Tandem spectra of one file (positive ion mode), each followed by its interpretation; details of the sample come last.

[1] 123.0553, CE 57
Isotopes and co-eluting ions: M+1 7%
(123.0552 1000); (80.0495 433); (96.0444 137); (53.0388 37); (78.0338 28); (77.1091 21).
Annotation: [M+H]+ of Nicotinamide (C6H6N2O); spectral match. N=C(O)c1cccnc1 No standard was run, so an isomer is possible. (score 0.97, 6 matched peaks). tR 9.5 min.
Fragment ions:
53.0388: C4H5+ (C2H2N2O lost)
78.0338: C5H4N+ (CH3NO lost)
80.0495: C5H6N+ (HNCO lost)
96.0444: C5H6NO+ (HCN lost)
123.0552: precursor

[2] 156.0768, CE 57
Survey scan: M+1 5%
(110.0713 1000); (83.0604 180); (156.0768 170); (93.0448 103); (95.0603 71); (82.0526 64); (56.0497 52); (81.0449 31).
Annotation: Neutral formula C6H9N3O2 ([M+H]+); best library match histidine, SMILES NC(Cc1cnc[nH]1)C(=O)O. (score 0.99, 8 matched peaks). tR 9.5 min.
Fragment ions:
56.0497: C3H6N+ (C3H4N2O2 lost)
81.0449: C4H5N2+ (C2H5NO2 lost)
83.0604: C4H7N2+ (C2H3NO2 lost)
93.0448: C5H5N2+ (CH5NO2 lost)
95.0603: C5H7N2+ (CH3NO2 lost)
110.0713: C5H8N3+ histidine immonium
156.0768: precursor

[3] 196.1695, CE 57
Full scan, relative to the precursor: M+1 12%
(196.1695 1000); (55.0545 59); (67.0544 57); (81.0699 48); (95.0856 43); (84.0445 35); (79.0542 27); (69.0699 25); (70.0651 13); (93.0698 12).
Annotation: C12H22NO+; most likely C12H21NO as [M+H]+. No structure assigned. (p = 0.75). tR 9.5 min.
Fragment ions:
55.0545: C4H7+ (C8H15NO lost)
67.0544: C5H7+ (C7H15NO lost)
69.0699: C5H9+ (C7H13NO lost)
70.0651: C4H8N+ (C8H14O lost)
79.0542: C6H7+ (C6H15NO lost)
81.0699: C6H9+ (C6H13NO lost)
84.0445: C4H6NO+ (C8H16 lost)
93.0698: C7H9+ (C5H13NO lost)
95.0856: C7H11+ (C5H11NO lost)
196.1695: precursor
Candidates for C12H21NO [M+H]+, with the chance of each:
5-[(E)-oct-1-enyl]pyrrolidin-2-one, CCCCCCC=CC1CCC(=O)N1 0.16
other 0.84

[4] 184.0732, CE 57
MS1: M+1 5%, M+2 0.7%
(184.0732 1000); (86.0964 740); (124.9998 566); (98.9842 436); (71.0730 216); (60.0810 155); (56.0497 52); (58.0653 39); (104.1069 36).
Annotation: The ion is C5H15NO4P+. (p = 1.00). tR 9.5 min.
Fragment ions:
56.0497: C3H6N+ (C2H9O4P lost)
58.0653: C3H8N+ (C2H7O4P lost)
60.0810: C3H10N+ (C2H5O4P lost)
86.0964: C5H12N+ (H3PO4 lost)
98.9842: H4O4P+ (C5H11N lost)
104.1069: C5H14NO+ (HPO3 lost)
124.9998: C2H6O4P+ (C3H9N lost)
184.0732: precursor

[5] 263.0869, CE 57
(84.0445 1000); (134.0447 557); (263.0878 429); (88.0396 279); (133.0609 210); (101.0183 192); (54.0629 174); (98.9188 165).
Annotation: C9H15N2O7+; most likely C9H14N2O7 as [M+H]+. No structure assigned. (p = 0.93). tR 9.5 min.
Fragment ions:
84.0445: C4H6NO+ (C5H9NO6 lost)
88.0396: C3H6NO2+ (C6H9NO5 lost)
133.0609: C4H9N2O3+ (C5H6O4 lost)
134.0447: C4H8NO4+ (C5H7NO3 lost)
263.0878: precursor
Candidates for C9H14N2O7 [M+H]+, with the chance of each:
Glutamylaspartate, NC(CCC(=O)NC(CC(=O)O)C(=O)O)C(=O)O 0.46
NC(CCC(=O)O)C(=O)NC(CC(=O)O)C(=O)O 0.08
other 0.46

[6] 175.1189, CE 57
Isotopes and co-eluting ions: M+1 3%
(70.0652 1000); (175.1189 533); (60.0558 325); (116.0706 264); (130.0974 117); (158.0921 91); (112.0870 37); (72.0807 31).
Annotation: Level 2: Arginine | C6H14N4O2 | [M+H]+ | N=C(N)NCCCC(N)C(=O)O. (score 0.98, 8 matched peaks). tR 9.6 min.
Fragment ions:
70.0652: C4H8N+ (C2H7N3O2 lost)
72.0807: C4H10N+ (C2H5N3O2 lost)
112.0870: C5H10N3+ (CH5NO2 lost)
116.0706: C5H10NO2+ (CH5N3 lost)
130.0974: C5H12N3O+ (CH3NO lost)
158.0921: C6H12N3O2+ (NH3 lost)
175.1189: precursor

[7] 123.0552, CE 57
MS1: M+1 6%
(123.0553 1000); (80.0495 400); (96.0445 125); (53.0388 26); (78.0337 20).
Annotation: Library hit: Nicotinamide; C6H6N2O; [M+H]+; N=C(O)c1cccnc1. Compound class: Organoheterocyclic compounds > Pyridines and derivatives. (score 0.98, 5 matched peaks). tR 9.6 min.
Fragment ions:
53.0388: C4H5+ (C2H2N2O lost)
78.0337: C5H4N+ (CH3NO lost)
80.0495: C5H6N+ (HNCO lost)
96.0445: C5H6NO+ (HCN lost)
123.0553: precursor

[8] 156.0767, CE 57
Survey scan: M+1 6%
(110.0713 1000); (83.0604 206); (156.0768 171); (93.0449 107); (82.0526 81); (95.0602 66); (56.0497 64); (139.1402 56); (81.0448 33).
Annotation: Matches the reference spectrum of histidine. Formula C6H9N3O2, ion [M+H]+, structure NC(Cc1cnc[nH]1)C(=O)O. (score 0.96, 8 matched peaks). tR 9.6 min.
Fragment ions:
56.0497: C3H6N+ (C3H4N2O2 lost)
81.0448: C4H5N2+ (C2H5NO2 lost)
83.0604: C4H7N2+ (C2H3NO2 lost)
93.0449: C5H5N2+ (CH5NO2 lost)
95.0602: C5H7N2+ (CH3NO2 lost)
110.0713: C5H8N3+ histidine immonium
156.0768: precursor

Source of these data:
Sample origin: Homo sapiens; Rickettsia parkeri
Instrument: Thermo Q Exactive HF hybrid Orbitrap
Study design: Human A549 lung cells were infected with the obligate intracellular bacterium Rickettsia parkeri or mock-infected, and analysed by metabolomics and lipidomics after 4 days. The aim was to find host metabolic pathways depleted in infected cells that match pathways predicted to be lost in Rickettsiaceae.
Time: 4 days
Material: A549 cells
Treatment: Rickettsia parkeri infection
Strain: A549
This injection: genotype: Rickettsia parkeri & human
Dataset: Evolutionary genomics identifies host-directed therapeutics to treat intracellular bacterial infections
